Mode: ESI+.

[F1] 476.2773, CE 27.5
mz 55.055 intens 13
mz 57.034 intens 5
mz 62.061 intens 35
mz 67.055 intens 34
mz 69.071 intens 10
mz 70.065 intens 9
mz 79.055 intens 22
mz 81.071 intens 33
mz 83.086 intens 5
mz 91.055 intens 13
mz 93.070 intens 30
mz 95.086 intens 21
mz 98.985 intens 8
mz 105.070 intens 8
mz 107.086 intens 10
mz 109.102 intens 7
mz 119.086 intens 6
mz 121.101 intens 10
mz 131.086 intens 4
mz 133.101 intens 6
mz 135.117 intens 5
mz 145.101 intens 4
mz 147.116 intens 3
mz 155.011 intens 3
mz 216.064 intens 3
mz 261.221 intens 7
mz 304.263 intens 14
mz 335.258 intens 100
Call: [M+H]+ of LPE 18:3, C23H42NO7P (rule-based lipid annotation).
Peak formulas, by exact mass: 335.258 = C21H35O3+ loss of C2H8NO4P; 304.263 = C20H34NO+ loss of C3H9O6P; 261.221 = C18H29O+; 135.117 = C10H15+; 133.101 = C10H13+; 131.086 = C10H11+; 121.101 = C9H13+; 119.086 = C9H11+; 109.102 = C8H13+; 107.086 = C8H11+; 105.070 = C8H9+; 98.985 = H4O4P+; 95.086 = C7H11+; 93.070 = C7H9+; 91.055 = C7H7+; 83.086 = C6H11+; 81.071 = C6H9+; 79.055 = C6H7+; 70.065 = C4H8N+; 69.071 = C5H9+; 67.055 = C5H7+; 62.061 = C2H8NO+; 57.034 = C3H5O+; 55.055 = C4H7+

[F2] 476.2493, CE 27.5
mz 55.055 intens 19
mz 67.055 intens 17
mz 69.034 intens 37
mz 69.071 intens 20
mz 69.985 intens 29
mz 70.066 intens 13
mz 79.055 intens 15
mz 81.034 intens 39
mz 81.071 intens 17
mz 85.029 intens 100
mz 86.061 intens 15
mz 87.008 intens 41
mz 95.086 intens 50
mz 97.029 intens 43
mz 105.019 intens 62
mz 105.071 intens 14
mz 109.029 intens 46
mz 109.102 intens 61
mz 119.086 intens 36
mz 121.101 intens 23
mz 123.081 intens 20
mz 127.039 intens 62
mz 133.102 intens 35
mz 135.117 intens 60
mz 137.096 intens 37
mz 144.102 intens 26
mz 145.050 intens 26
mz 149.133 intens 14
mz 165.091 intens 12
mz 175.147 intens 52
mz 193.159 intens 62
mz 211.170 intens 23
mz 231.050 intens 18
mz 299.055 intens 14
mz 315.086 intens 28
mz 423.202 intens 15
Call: Ion formula C22H38NO10+; adduct and structure open. (p = 1.00).
Peak formulas, by exact mass: 423.202 = C22H31O8+ loss of 2 H2O + NH3; 231.050 = C9H11O7+; 211.170 = C13H23O2+; 193.159 = C13H21O+; 175.147 = C13H19+; 165.091 = C10H13O2+; 149.133 = C11H17+; 145.050 = C6H9O4+; 137.096 = C9H13O+; 135.117 = C10H15+; 133.102 = C10H13+; 127.039 = C6H7O3+; 123.081 = C8H11O+; 121.101 = C9H13+; 119.086 = C9H11+; 109.102 = C8H13+; 109.029 = C6H5O2+; 105.071 = C8H9+; 105.019 = C3H5O4+; 97.029 = C5H5O2+; 95.086 = C7H11+; 87.008 = C3H3O3+; 85.029 = C4H5O2+; 81.071 = C6H9+; 81.034 = C5H5O+; 79.055 = C6H7+; 69.071 = C5H9+; 69.034 = C4H5O+; 67.055 = C5H7+; 55.055 = C4H7+

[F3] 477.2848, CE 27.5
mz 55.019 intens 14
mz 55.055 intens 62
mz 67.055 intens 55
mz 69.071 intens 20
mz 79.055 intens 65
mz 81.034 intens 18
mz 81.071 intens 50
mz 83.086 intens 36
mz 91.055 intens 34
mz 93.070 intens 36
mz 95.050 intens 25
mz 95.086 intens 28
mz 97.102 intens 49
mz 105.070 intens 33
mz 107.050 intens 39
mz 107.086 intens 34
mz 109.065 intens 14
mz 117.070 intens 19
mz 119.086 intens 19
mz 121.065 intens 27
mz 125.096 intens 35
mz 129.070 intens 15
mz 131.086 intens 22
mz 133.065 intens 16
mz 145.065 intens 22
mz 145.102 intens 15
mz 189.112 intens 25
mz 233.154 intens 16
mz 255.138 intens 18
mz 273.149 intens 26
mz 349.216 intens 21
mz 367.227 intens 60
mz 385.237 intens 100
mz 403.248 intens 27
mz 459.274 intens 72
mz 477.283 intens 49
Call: Ion formula C27H41O7+; adduct and structure open. (p = 0.95).
Peak formulas, by exact mass: 477.283 = C27H41O7+ precursor; 459.274 = C27H39O6+ loss of H2O; 403.248 = C24H35O5+ loss of C3H6O2; 385.237 = C24H33O4+ loss of C3H8O3; 367.227 = C24H31O3+ loss of C3H10O4; 349.216 = C24H29O2+ loss of C3H12O5; 273.149 = C17H21O3+; 255.138 = C17H19O2+; 233.154 = C15H21O2+; 189.112 = C9H17O4+; 145.102 = C11H13+; 145.065 = C10H9O+; 133.065 = C9H9O+; 131.086 = C10H11+; 129.070 = C10H9+; 125.096 = C8H13O+; 121.065 = C8H9O+; 119.086 = C9H11+; 117.070 = C9H9+; 109.065 = C7H9O+; 107.086 = C8H11+; 107.050 = C7H7O+; 105.070 = C8H9+; 97.102 = C7H13+; 95.086 = C7H11+; 95.050 = C6H7O+; 93.070 = C7H9+; 91.055 = C7H7+; 83.086 = C6H11+; 81.071 = C6H9+; 81.034 = C5H5O+; 79.055 = C6H7+; 69.071 = C5H9+; 67.055 = C5H7+; 55.055 = C4H7+; 55.019 = C3H3O+

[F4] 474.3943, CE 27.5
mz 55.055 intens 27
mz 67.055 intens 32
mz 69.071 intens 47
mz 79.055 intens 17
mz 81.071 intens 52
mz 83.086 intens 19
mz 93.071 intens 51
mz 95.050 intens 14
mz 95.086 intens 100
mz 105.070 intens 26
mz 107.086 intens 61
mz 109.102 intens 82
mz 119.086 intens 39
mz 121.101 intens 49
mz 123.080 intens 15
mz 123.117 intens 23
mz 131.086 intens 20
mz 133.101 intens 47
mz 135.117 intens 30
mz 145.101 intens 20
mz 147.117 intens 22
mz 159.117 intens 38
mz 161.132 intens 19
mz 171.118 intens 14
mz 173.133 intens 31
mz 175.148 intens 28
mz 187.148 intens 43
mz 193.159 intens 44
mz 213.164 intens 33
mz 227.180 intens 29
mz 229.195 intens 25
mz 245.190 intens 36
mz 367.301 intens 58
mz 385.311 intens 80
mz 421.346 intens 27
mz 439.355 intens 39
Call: Ion C30H52NO3+, likely [M+NH4]+ of C30H48O3; structure open. Likely class: Prenol lipids. (p = 0.97).
Peak formulas, by exact mass: 421.346 = C30H45O+ loss of 2 H2O + NH3; 385.311 = C26H41O2+ loss of C4H11NO; 245.190 = C17H25O+; 229.195 = C17H25+; 227.180 = C17H23+; 213.164 = C16H21+; 193.159 = C13H21O+; 187.148 = C14H19+; 175.148 = C13H19+; 173.133 = C13H17+; 171.118 = C13H15+; 161.132 = C12H17+; 159.117 = C12H15+; 147.117 = C11H15+; 145.101 = C11H13+; 135.117 = C10H15+; 133.101 = C10H13+; 131.086 = C10H11+; 123.117 = C9H15+; 123.080 = C8H11O+; 121.101 = C9H13+; 119.086 = C9H11+; 109.102 = C8H13+; 107.086 = C8H11+; 105.070 = C8H9+; 95.086 = C7H11+; 95.050 = C6H7O+; 93.071 = C7H9+; 83.086 = C6H11+; 81.071 = C6H9+; 79.055 = C6H7+; 69.071 = C5H9+; 67.055 = C5H7+; 55.055 = C4H7+

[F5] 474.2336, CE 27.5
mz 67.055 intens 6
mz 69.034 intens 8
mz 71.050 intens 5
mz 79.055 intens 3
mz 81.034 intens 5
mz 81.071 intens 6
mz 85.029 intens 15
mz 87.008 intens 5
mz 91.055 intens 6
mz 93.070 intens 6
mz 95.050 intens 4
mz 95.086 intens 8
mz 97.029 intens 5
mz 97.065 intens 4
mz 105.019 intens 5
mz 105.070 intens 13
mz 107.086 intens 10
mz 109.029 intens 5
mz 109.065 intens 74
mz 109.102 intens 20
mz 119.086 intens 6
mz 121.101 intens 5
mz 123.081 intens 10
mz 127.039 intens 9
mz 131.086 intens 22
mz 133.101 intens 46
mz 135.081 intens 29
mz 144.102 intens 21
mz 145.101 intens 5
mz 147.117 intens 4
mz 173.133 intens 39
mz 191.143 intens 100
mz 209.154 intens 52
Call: Ion formula C22H36NO10+; adduct and structure open. (p = 0.99).
Peak formulas, by exact mass: 209.154 = C13H21O2+; 191.143 = C13H19O+; 173.133 = C13H17+; 145.101 = C11H13+; 135.081 = C9H11O+; 133.101 = C10H13+; 131.086 = C10H11+; 127.039 = C6H7O3+; 123.081 = C8H11O+; 121.101 = C9H13+; 119.086 = C9H11+; 109.102 = C8H13+; 109.065 = C7H9O+; 109.029 = C6H5O2+; 107.086 = C8H11+; 105.070 = C8H9+; 105.019 = C3H5O4+; 97.029 = C5H5O2+; 95.086 = C7H11+; 95.050 = C6H7O+; 93.070 = C7H9+; 91.055 = C7H7+; 87.008 = C3H3O3+; 85.029 = C4H5O2+; 81.071 = C6H9+; 81.034 = C5H5O+; 71.050 = C4H7O+; 69.034 = C4H5O+; 67.055 = C5H7+

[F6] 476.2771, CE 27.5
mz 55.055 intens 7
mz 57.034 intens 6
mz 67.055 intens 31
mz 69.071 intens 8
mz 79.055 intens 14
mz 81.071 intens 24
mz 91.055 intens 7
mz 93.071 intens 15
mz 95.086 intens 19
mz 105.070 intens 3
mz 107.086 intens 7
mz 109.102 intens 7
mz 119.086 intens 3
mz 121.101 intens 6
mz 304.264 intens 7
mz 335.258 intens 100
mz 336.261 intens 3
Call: lysophosphatidylethanolamine; LPE 18:3; C23H42NO7P; [M+H]+. The chain is known only by its carbons and double bonds.
Peak formulas, by exact mass: 335.258 = C21H35O3+ loss of C2H8NO4P; 304.264 = C20H34NO+ loss of C3H9O6P; 121.101 = C9H13+; 109.102 = C8H13+; 107.086 = C8H11+; 95.086 = C7H11+; 93.071 = C7H9+; 91.055 = C7H7+; 81.071 = C6H9+; 79.055 = C6H7+; 69.071 = C5H9+; 67.055 = C5H7+; 57.034 = C3H5O+; 55.055 = C4H7+

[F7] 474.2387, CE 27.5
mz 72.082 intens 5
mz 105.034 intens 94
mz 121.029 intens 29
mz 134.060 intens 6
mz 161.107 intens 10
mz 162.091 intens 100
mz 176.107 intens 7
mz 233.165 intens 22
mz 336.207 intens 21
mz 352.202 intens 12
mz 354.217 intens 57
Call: Ion C28H32N3O4+, likely [M+H]+ of C28H31N3O4; structure open. Likely class: Benzene and substituted derivatives. (p = 0.98).
Peak formulas, by exact mass: 354.217 = C21H28N3O2+ loss of C7H4O2; 352.202 = C21H26N3O2+ loss of C7H6O2; 336.207 = C21H26N3O+ loss of C7H6O3; 233.165 = C14H21N2O+; 176.107 = C11H14NO+; 162.091 = C10H12NO+; 161.107 = C10H13N2+; 134.060 = C8H8NO+; 121.029 = C7H5O2+; 105.034 = C7H5O+; 72.082 = C4H10N+

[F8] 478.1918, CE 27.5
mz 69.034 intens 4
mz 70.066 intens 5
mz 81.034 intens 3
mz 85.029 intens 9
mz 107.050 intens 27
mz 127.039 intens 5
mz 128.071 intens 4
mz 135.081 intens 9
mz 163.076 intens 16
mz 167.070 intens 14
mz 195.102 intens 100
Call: Ion formula C20H32NO12+; adduct and structure open. (p = 1.00).
Peak formulas, by exact mass: 195.102 = C11H15O3+; 167.070 = C9H11O3+; 163.076 = C10H11O2+; 135.081 = C9H11O+; 127.039 = C6H7O3+; 107.050 = C7H7O+; 85.029 = C4H5O2+

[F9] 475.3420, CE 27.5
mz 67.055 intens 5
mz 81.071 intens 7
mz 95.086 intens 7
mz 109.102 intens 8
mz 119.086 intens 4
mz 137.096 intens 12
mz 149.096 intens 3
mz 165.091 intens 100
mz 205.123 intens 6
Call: Ion formula C29H47O5+; adduct and structure open. Likely class: Prenol lipids. (p = 0.99).
Peak formulas, by exact mass: 205.123 = C13H17O2+; 165.091 = C10H13O2+; 137.096 = C9H13O+; 109.102 = C8H13+; 95.086 = C7H11+; 81.071 = C6H9+; 67.055 = C5H7+

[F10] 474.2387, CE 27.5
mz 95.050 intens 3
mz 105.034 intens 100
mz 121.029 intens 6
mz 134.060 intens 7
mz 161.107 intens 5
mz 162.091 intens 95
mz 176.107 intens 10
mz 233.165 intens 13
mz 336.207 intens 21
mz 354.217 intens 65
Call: Ion C28H32N3O4+, likely [M+H]+ of C28H31N3O4; structure open. (p = 0.98).
Peak formulas, by exact mass: 354.217 = C21H28N3O2+ loss of C7H4O2; 336.207 = C21H26N3O+ loss of C7H6O3; 233.165 = C14H21N2O+; 176.107 = C11H14NO+; 162.091 = C10H12NO+; 161.107 = C10H13N2+; 134.060 = C8H8NO+; 121.029 = C7H5O2+; 105.034 = C7H5O+

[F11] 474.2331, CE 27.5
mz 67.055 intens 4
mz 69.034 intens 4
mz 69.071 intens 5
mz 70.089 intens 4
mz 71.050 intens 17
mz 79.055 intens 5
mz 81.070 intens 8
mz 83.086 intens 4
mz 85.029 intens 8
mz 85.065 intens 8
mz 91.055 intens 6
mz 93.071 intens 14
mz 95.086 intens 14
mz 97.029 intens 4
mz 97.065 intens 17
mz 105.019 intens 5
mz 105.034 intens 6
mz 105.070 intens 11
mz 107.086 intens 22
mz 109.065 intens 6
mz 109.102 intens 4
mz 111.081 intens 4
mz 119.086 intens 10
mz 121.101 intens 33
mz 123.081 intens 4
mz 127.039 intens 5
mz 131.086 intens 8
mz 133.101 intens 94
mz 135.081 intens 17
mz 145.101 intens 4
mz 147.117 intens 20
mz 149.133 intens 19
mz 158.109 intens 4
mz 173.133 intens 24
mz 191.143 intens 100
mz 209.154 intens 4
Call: Ion C22H36NO10+, likely [M+NH4]+ of C22H32O10; structure open. (p = 0.98).
Peak formulas, by exact mass: 191.143 = C13H19O+; 173.133 = C13H17+; 149.133 = C11H17+; 147.117 = C11H15+; 145.101 = C11H13+; 135.081 = C9H11O+; 133.101 = C10H13+; 131.086 = C10H11+; 127.039 = C6H7O3+; 121.101 = C9H13+; 119.086 = C9H11+; 109.102 = C8H13+; 109.065 = C7H9O+; 107.086 = C8H11+; 105.070 = C8H9+; 105.034 = C7H5O+; 105.019 = C3H5O4+; 97.065 = C6H9O+; 95.086 = C7H11+; 93.071 = C7H9+; 91.055 = C7H7+; 85.065 = C5H9O+; 85.029 = C4H5O2+; 81.070 = C6H9+; 79.055 = C6H7+; 71.050 = C4H7O+; 69.071 = C5H9+; 67.055 = C5H7+

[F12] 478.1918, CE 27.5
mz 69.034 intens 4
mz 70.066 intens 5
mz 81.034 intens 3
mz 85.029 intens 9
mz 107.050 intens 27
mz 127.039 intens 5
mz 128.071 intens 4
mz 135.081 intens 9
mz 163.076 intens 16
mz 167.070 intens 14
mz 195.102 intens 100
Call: Ion formula C20H32NO12+; adduct and structure open. (p = 1.00).
Peak formulas, by exact mass: 195.102 = C11H15O3+; 167.070 = C9H11O3+; 163.076 = C10H11O2+; 135.081 = C9H11O+; 127.039 = C6H7O3+; 107.050 = C7H7O+; 85.029 = C4H5O2+

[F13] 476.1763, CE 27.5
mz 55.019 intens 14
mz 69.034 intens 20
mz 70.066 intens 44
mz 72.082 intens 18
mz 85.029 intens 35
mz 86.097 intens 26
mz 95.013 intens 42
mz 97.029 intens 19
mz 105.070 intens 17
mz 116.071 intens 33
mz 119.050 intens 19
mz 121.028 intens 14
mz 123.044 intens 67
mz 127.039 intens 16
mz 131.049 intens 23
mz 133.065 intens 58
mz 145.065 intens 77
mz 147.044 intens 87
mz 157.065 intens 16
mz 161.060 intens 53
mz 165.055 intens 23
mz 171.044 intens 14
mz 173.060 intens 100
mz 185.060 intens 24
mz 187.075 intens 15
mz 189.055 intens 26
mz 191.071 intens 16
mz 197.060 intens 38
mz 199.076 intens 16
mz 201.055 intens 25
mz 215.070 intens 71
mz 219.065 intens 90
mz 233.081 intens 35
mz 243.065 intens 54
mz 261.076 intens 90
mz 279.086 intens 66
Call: Ion formula C20H30NO12+; adduct and structure open. (p = 0.98).
Peak formulas, by exact mass: 279.086 = C14H15O6+ loss of C6H15NO6; 261.076 = C14H13O5+; 243.065 = C14H11O4+; 233.081 = C13H13O4+; 219.065 = C12H11O4+; 215.070 = C13H11O3+; 201.055 = C12H9O3+; 199.076 = C13H11O2+; 197.060 = C13H9O2+; 191.071 = C11H11O3+; 189.055 = C11H9O3+; 187.075 = C12H11O2+; 185.060 = C12H9O2+; 173.060 = C11H9O2+; 171.044 = C11H7O2+; 165.055 = C9H9O3+; 161.060 = C10H9O2+; 157.065 = C11H9O+; 147.044 = C9H7O2+; 145.065 = C10H9O+; 133.065 = C9H9O+; 131.049 = C9H7O+; 127.039 = C6H7O3+; 123.044 = C7H7O2+; 121.028 = C7H5O2+; 119.050 = C8H7O+; 105.070 = C8H9+; 97.029 = C5H5O2+; 95.013 = C5H3O2+; 85.029 = C4H5O2+; 69.034 = C4H5O+; 55.019 = C3H3O+

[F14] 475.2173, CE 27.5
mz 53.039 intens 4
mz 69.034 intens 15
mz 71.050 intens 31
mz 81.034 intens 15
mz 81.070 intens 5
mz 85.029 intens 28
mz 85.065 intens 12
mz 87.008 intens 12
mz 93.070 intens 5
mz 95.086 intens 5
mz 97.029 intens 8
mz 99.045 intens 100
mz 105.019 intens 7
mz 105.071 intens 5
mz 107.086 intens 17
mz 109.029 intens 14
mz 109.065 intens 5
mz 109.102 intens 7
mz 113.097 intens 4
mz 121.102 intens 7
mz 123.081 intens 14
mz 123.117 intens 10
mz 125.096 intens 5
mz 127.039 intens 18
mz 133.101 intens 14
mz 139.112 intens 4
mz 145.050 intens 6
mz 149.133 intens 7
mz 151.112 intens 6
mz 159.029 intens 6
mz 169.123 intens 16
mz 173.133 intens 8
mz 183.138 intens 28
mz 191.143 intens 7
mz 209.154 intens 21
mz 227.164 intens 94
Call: Ion formula C22H35O11+; adduct and structure open. (p = 0.93).
Peak formulas, by exact mass: 227.164 = C13H23O3+; 209.154 = C13H21O2+; 191.143 = C13H19O+; 183.138 = C11H19O2+; 173.133 = C13H17+; 169.123 = C10H17O2+; 159.029 = C6H7O5+; 151.112 = C10H15O+; 149.133 = C11H17+; 145.050 = C6H9O4+; 139.112 = C9H15O+; 133.101 = C10H13+; 127.039 = C6H7O3+; 125.096 = C8H13O+; 123.117 = C9H15+; 123.081 = C8H11O+; 121.102 = C9H13+; 113.097 = C7H13O+; 109.102 = C8H13+; 109.065 = C7H9O+; 109.029 = C6H5O2+; 107.086 = C8H11+; 105.071 = C8H9+; 105.019 = C3H5O4+; 99.045 = C5H7O2+; 97.029 = C5H5O2+; 95.086 = C7H11+; 93.070 = C7H9+; 87.008 = C3H3O3+; 85.065 = C5H9O+; 85.029 = C4H5O2+; 81.070 = C6H9+; 81.034 = C5H5O+; 71.050 = C4H7O+; 69.034 = C4H5O+; 53.039 = C4H5+

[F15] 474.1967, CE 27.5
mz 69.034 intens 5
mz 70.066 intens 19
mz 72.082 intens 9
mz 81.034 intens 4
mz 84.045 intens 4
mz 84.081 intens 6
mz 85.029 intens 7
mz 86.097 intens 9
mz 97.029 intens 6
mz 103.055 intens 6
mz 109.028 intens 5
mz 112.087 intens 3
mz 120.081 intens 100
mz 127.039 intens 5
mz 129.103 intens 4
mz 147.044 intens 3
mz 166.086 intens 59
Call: Ion formula C21H32NO11+; adduct and structure open. Likely class: Carboxylic acids and derivatives. (p = 0.98).
Peak formulas, by exact mass: 166.086 = C9H12NO2+; 127.039 = C6H7O3+; 120.081 = C8H10N+; 109.028 = C6H5O2+; 103.055 = C8H7+; 97.029 = C5H5O2+; 86.097 = C5H12N+; 85.029 = C4H5O2+; 84.081 = C5H10N+; 84.045 = C4H6NO+; 72.082 = C4H10N+; 70.066 = C4H8N+; 69.034 = C4H5O+

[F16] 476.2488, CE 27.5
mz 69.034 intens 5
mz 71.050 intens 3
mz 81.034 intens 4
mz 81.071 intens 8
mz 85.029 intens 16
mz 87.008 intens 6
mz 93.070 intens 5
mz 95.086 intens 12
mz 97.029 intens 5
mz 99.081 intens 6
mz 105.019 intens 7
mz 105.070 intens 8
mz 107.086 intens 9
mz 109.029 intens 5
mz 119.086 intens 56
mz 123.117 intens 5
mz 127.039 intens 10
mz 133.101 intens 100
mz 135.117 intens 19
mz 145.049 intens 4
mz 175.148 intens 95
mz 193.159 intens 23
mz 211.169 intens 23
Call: Ion C22H38NO10+, likely [M+NH4]+ of C22H34O10; structure open. Likely class: Prenol lipids. (p = 0.97).
Peak formulas, by exact mass: 211.169 = C13H23O2+; 193.159 = C13H21O+; 175.148 = C13H19+; 145.049 = C6H9O4+; 135.117 = C10H15+; 133.101 = C10H13+; 127.039 = C6H7O3+; 123.117 = C9H15+; 119.086 = C9H11+; 109.029 = C6H5O2+; 107.086 = C8H11+; 105.070 = C8H9+; 105.019 = C3H5O4+; 99.081 = C6H11O+; 97.029 = C5H5O2+; 95.086 = C7H11+; 93.070 = C7H9+; 87.008 = C3H3O3+; 85.029 = C4H5O2+; 81.071 = C6H9+; 81.034 = C5H5O+; 69.034 = C4H5O+

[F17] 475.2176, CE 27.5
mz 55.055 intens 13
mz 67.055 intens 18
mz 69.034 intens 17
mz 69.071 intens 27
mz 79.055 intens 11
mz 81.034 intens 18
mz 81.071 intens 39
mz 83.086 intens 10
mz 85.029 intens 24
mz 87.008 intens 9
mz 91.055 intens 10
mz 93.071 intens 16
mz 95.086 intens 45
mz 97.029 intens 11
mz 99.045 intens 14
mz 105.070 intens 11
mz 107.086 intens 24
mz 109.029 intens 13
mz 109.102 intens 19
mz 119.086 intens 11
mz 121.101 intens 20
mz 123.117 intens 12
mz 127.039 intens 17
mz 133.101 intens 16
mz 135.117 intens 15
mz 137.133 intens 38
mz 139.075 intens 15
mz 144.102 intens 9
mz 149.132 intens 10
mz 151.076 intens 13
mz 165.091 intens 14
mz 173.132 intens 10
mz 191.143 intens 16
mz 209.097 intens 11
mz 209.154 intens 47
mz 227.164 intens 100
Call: Ion formula C22H35O11+; adduct and structure open. (p = 0.99).
Peak formulas, by exact mass: 227.164 = C13H23O3+; 209.154 = C13H21O2+; 209.097 = C15H13O+; 191.143 = C13H19O+; 173.132 = C13H17+; 165.091 = C10H13O2+; 151.076 = C9H11O2+; 149.132 = C11H17+; 139.075 = C8H11O2+; 137.133 = C10H17+; 135.117 = C10H15+; 133.101 = C10H13+; 127.039 = C6H7O3+; 123.117 = C9H15+; 121.101 = C9H13+; 119.086 = C9H11+; 109.102 = C8H13+; 109.029 = C6H5O2+; 107.086 = C8H11+; 105.070 = C8H9+; 99.045 = C5H7O2+; 97.029 = C5H5O2+; 95.086 = C7H11+; 93.071 = C7H9+; 91.055 = C7H7+; 87.008 = C3H3O3+; 85.029 = C4H5O2+; 83.086 = C6H11+; 81.071 = C6H9+; 81.034 = C5H5O+; 79.055 = C6H7+; 69.071 = C5H9+; 69.034 = C4H5O+; 67.055 = C5H7+; 55.055 = C4H7+

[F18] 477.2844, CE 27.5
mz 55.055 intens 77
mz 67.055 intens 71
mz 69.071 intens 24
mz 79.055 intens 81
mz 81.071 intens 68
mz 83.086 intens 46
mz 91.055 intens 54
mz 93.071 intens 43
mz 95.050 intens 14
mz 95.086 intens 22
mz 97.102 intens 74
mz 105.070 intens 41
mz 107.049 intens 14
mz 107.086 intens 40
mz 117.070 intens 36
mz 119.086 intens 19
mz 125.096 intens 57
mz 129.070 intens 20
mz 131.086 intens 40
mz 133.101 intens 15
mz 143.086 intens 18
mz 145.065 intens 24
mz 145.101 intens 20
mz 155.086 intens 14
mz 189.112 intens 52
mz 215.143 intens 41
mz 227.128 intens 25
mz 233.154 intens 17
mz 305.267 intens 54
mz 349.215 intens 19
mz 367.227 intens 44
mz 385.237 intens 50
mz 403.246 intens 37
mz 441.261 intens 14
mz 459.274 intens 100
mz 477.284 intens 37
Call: Ion formula C27H41O7+; adduct and structure open. (p = 0.95).
Peak formulas, by exact mass: 477.284 = C27H41O7+ precursor; 459.274 = C27H39O6+ loss of H2O; 385.237 = C24H33O4+ loss of C3H8O3; 367.227 = C24H31O3+ loss of C3H10O4; 233.154 = C15H21O2+; 227.128 = C12H19O4+; 215.143 = C15H19O+; 189.112 = C9H17O4+; 155.086 = C12H11+; 145.101 = C11H13+; 145.065 = C10H9O+; 143.086 = C11H11+; 133.101 = C10H13+; 131.086 = C10H11+; 129.070 = C10H9+; 125.096 = C8H13O+; 119.086 = C9H11+; 117.070 = C9H9+; 107.086 = C8H11+; 107.049 = C7H7O+; 105.070 = C8H9+; 97.102 = C7H13+; 95.086 = C7H11+; 95.050 = C6H7O+; 93.071 = C7H9+; 91.055 = C7H7+; 83.086 = C6H11+; 81.071 = C6H9+; 79.055 = C6H7+; 69.071 = C5H9+; 67.055 = C5H7+; 55.055 = C4H7+

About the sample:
Organism listed for the study: Citrus trifoliata
MS platform: Q Exactive
Project: Reference metabolome of Citrus trifoliata, several tissues, redundant spectra removed
